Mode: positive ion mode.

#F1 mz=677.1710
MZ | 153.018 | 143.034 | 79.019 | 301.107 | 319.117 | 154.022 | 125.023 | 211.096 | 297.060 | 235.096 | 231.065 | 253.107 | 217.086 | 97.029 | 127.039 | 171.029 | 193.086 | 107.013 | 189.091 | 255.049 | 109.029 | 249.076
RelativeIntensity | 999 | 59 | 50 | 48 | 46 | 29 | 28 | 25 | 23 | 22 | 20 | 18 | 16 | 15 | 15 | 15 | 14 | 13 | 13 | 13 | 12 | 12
ion | C7H5O4+ | C6H7O4+ | C5H3O+ | C17H17O5+ | C17H19O6+ | - | - | - | - | - | - | - | - | - | - | - | - | - | - | - | - | -
Ion formula C31H33O17+; adduct and structure open. Estimated probability 0.97. Collision energy 27.5.

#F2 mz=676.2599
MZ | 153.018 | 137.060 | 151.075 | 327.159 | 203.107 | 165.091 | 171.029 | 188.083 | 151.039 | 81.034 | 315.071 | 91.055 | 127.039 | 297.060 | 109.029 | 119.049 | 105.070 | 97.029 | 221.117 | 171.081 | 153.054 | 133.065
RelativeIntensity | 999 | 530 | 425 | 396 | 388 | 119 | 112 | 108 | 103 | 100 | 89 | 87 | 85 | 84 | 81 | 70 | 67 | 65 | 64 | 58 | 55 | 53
ion | C7H5O4+ | C8H9O2+ | C9H11O2+ | C20H23O4+ | C13H15O2+ | C10H13O2+ | C7H7O5+ | C12H12O2+• | C8H7O3+ | C5H5O+ | C13H15O9+ | C7H7+ | C6H7O3+ | - | C6H5O2+ | C8H7O+ | C8H9+ | C5H5O2+ | C13H17O3+ | C12H11O+ | C8H9O3+ | C9H9O+
Likely formula C33H38O14 ([M+NH4]+, ion C33H42NO14+). Estimated probability 0.99. Collision energy 27.5.
Chance of each structure for C33H38O14 [M+NH4]+: COc1cc(C2OC(c3ccc(OC4OC(COC(=O)c5cc(O)c(O)c(O)c5)C(O)C(O)C4O)c(OC)c3)C(C)C2C)ccc1O (in silico), p=10% | other, p=90%

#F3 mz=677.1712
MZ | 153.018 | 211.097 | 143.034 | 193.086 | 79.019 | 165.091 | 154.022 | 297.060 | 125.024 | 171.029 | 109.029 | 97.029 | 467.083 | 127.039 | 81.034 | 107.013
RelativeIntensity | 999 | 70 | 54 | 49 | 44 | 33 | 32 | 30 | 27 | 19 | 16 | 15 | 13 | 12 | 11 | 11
ion | C7H5O4+ | C11H15O4+ | C6H7O4+ | C11H13O3+ | C5H3O+ | - | - | - | - | - | - | - | - | - | - | -
Ion formula C31H33O17+; adduct and structure open. Estimated probability 0.97. Collision energy 27.5.

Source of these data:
Study organism: Callistemon rigidus
MS platform: Q Exactive
Project: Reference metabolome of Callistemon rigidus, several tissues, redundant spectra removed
